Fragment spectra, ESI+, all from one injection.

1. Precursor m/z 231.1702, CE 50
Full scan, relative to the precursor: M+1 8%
55.054 159 "C4H7+ loss of C7H16N2O3" | 56.049 140 "C3H6N+ loss of C8H17NO3" | 69.070 69 "C5H9+ loss of C6H14N2O3" | 70.065 54 "C4H8N+ loss of C7H15NO3" | 72.081 1000 "C4H10N+ loss of C7H13NO3" | 74.060 191 "C3H8NO+ loss of C8H15NO2" | 84.044 362 "C4H6NO+ loss of C7H17NO2" | 86.096 884 "C5H12N+ loss of C6H11NO3" | 102.055 70 "C4H8NO2+ loss of C7H15NO" | 120.066 129 "C4H10NO3+ loss of C7H13N" | 130.050 45 "C5H8NO3+ loss of C6H15N" | 132.101 32 | 140.069 23
Result: Likely formula C11H22N2O3 ([M+H]+, ion C11H23N2O3+). Retention time: 708 s.

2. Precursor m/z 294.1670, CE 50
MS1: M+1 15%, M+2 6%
69.045 62 "C3H5N2+" | 70.065 133 "C4H8N+" | 72.081 92 "C4H10N+" | 81.045 158 "C4H5N2+" | 82.053 71 | 83.060 186 "C4H7N2+" | 84.044 63 "C4H6NO+" | 84.081 356 "C5H10N+" | 86.096 79 "C5H12N+" | 110.071 569 "C5H8N3+ loss of C7H12N4O2" | 112.087 106 "C5H10N3+ loss of C7H10N4O2" | 123.055 77 "C6H7N2O+ loss of C6H13N5O" | 129.102 74 "C6H13N2O+ loss of C6H7N5O" | 137.071 68 "C7H9N2O+ loss of C5H11N5O" | 140.082 100 "C6H10N3O+ loss of C6H10N4O" | 153.066 67 "C7H9N2O2+ loss of C5H11N5" | 155.082 114 "C7H11N2O2+ loss of C5H9N5" | 162.103 86 "C9H12N3+ loss of C3H8N4O2" | 179.093 63 "C8H11N4O+ loss of C4H9N3O" | 190.097 104 "C10H12N3O+ loss of C2H8N4O" | 207.088 120 "C9H11N4O2+ loss of C3H9N3" | 207.125 171 "C10H15N4O+ loss of C2H5N3O" | 217.109 58 "C11H13N4O+ loss of CH7N3O" | 234.135 81 "C11H16N5O+ loss of CH4N2O" | 235.119 1000 "C11H15N4O2+ loss of CH5N3" | 249.145 121 "C11H17N6O+ loss of CH3NO" | 277.140 368 "C12H17N6O2+ loss of NH3" | 294.167 294 "precursor"
Result: Likely formula C12H19N7O2 ([M+H]+, ion C12H20N7O2+). Likely class: Carboxylic acids and derivatives. Retention time: 707 s.

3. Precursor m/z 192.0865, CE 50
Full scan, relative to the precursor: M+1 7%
56.049 378 "C3H6N+ loss of C4H8O5" | 57.033 583 "C3H5O+ loss of C4H9NO4" | 88.039 556 "C3H6NO2+ loss of C4H8O3" | 104.071 231 "C4H10NO2+ loss of C3H4O3" | 146.081 1000 "C6H12NO3+ loss of CH2O2" | 192.087 146 "precursor"
Result: Likely formula C7H13NO5 ([M+H]+, ion C7H14NO5+). Retention time: 708 s.
Candidates for C7H13NO5 [M+H]+, with the chance of each: CC1(C(=O)O)NC(CO)(CO)CO1: 34%; something else: 66%

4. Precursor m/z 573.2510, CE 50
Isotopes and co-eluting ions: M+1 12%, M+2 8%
68.049 103 "C4H6N+" | 70.065 1000 "C4H8N+" | 84.044 73 "C4H6NO+" | 84.081 65 "C5H10N+" | 86.060 387 "C4H8NO+" | 102.055 113 "C4H8NO2+" | 127.087 190 "C6H11N2O+" | 141.065 77 "C6H9N2O2+" | 142.041 67 | 143.082 68 "C6H11N2O2+" | 171.076 169 "C7H11N2O3+" | 217.119 398 | 218.251 58 | 256.130 73 "C11H18N3O4+" | 274.140 112 "C11H20N3O5+" | 329.123 57 "C15H21O8+" | 387.188 126 "C16H27N4O7+ loss of C7H10N2O4"
Result: Likely formula C23H36N6O11 ([M+H]+, ion C23H37N6O11+). Retention time: 707 s.

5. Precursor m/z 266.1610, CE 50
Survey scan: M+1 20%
82.053 92 | 83.060 109 "C4H7N2+ loss of C8H13N3O2" | 84.081 341 "C5H10N+ loss of C7H10N4O2" | 110.071 1000 "C5H8N3+ loss of C7H12N2O2" | 120.080 42 "C8H10N+ loss of C4H10N4O2" | 129.102 156 "C6H13N2O+ loss of C6H7N3O" | 145.041 37 | 176.119 78 "C10H14N3+ loss of C2H6N2O2" | 221.140 62 | 231.124 52 "C12H15N4O+ loss of H2O + NH3" | 248.153 39 | 249.134 255 "C12H17N4O2+ loss of NH3" | 266.161 37 "precursor"
Result: Likely formula C12H19N5O2 ([M+H]+, ion C12H20N5O2+). Likely class: Carboxylic acids and derivatives. Retention time: 708 s.
Candidates for C12H19N5O2 [M+H]+, with the chance of each: NCCCCC1NC(=O)C(Cc2cnc[nH]2)NC1=O (in silico): 15%; something else: 85%

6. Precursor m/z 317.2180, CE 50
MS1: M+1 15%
56.049 26 | 72.081 115 "C4H10N+" | 84.081 1000 "C5H10N+" | 86.060 25 | 101.107 41 "C5H13N2+" | 129.102 393 "C6H13N2O+ loss of C8H16N2O3" | 138.128 22 | 183.149 62 "C10H19N2O+ loss of C4H10N2O3"
Result: Likely formula C14H28N4O4 ([M+H]+, ion C14H29N4O4+). Likely class: Polypeptides. Retention time: 709 s.

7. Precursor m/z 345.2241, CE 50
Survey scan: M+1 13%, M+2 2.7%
55.054 60 "C4H7+" | 60.056 153 | 70.065 431 "C4H8N+" | 72.081 1000 "C4H10N+" | 112.087 61 "C5H10N3+" | 114.102 28 | 115.087 63 "C5H11N2O+" | 116.071 167 "C5H10NO2+" | 130.097 61 "C5H12N3O+" | 142.097 54 "C6H12N3O+" | 143.118 340 "C7H15N2O+" | 158.092 158 "C6H12N3O2+ loss of C8H17N3O2" | 171.113 104 "C8H15N2O2+ loss of C6H14N4O2" | 175.119 454 "C6H15N4O2+ loss of C8H14N2O2" | 257.161 62 "C11H21N4O3+ loss of C3H8N2O" | 310.188 55 "C14H24N5O3+ loss of H2O + NH3" | 328.198 21 | 345.224 317 "precursor"
Result: Likely formula C14H28N6O4 ([M+H]+, ion C14H29N6O4+). Likely class: Polypeptides. Retention time: 709 s.
Candidates for C14H28N6O4 [M+H]+, with the chance of each: alanylvalylarginine, CC(N)C(=O)NC(C(=O)NC(CCCN=C(N)N)C(=O)O)C(C)C: 38%; something else: 62%

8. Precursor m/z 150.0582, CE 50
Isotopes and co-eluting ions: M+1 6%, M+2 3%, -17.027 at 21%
56.049 1000 "C3H6N+ loss of C2H6O2S" | 61.011 618 "C2H5S+ loss of C3H7NO2" | 61.955 34 | 74.024 54 "C2H4NO2+ loss of C3H8S" | 74.060 51 "C3H8NO+ loss of C2H4OS" | 84.044 71 "C4H6NO+ loss of CH6OS" | 87.026 97 "C4H7S+ loss of CH5NO2" | 102.055 131 "C4H8NO2+ loss of CH4S" | 104.053 351 "C4H10NS+ loss of CH2O2" | 107.108 31 | 133.031 226 "C5H9O2S+ loss of NH3" | 150.059 37 "precursor"
Result: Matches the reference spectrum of Methionine. Formula C5H11NO2S, ion [M+H]+, structure CSCCC(N)C(=O)O. Retention time: 709 s.

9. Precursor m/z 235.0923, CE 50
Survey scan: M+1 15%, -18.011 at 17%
56.049 254 "C3H6N+ loss of C5H9NO6" | 57.034 52 "C3H5O+ loss of C5H10N2O5" | 58.065 35 | 70.065 82 "C4H8N+ loss of C4H7NO6" | 74.024 31 | 74.060 1000 "C3H8NO+ loss of C5H7NO5" | 82.052 26 | 84.044 58 "C4H6NO+ loss of C4H9NO5" | 88.039 36 | 110.071 119 | 134.044 58 "C4H8NO4+ loss of C4H7NO2"
Result: Likely formula C8H14N2O6 ([M+H]+, ion C8H15N2O6+). Likely class: Carboxylic acids and derivatives. Retention time: 708 s.
Candidates for C8H14N2O6 [M+H]+, with the chance of each: Thr-Asp, CC(O)C(N)C(=O)NC(CC(=O)O)C(=O)O: 43%; something else: 57%

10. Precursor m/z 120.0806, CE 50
42.034 19 | 56.049 343 "C3H6N+ loss of C5H4" | 57.033 32 | 74.060 397 | 77.038 28 "C6H5+ loss of C2H5N" | 84.044 21 | 88.877 11 | 91.054 50 "C7H7+ loss of CH3N" | 93.070 87 "C7H9+ loss of HCN" | 95.049 17 | 102.055 58 | 103.054 520 "C8H7+ loss of NH3" | 105.045 16 | 118.066 20 | 120.081 1000 "precursor"
Result: Composition C8H10N+; not identified further. May be an in-source fragment. Retention time: 707 s.

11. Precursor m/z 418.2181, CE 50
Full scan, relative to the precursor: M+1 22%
56.050 202 "C3H6N+" | 58.065 315 "C3H8N+" | 70.065 630 "C4H8N+" | 84.081 1000 "C5H10N+" | 86.096 190 "C5H12N+" | 110.071 885 "C5H8N3+" | 110.097 126 "C7H12N+" | 261.177 141 | 269.185 165 "C14H25N2O3+ loss of C4H7NO5" | 305.167 131
Result: Ion C18H32N3O8+; neutral C18H31N3O8, RDBE 5; structure open. Retention time: 708 s.

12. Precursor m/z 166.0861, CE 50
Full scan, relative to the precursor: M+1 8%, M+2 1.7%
93.070 29 "C7H9+ loss of C2H3NO2" | 103.054 149 "C8H7+ loss of CH5NO2" | 107.049 26 "C7H7O+ loss of C2H5NO" | 120.081 1000 "C8H10N+ loss of CH2O2" | 131.049 22 "C9H7O+ loss of H2O + NH3"
Result: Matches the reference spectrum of Phenylalanine. Formula C9H11NO2, ion [M+H]+, structure NC(Cc1ccccc1)C(=O)O. No standard was run, so an isomer is possible. Retention time: 709 s.

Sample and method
Mass spectrometer: Thermo Orbitrap Exploris 240
Sample: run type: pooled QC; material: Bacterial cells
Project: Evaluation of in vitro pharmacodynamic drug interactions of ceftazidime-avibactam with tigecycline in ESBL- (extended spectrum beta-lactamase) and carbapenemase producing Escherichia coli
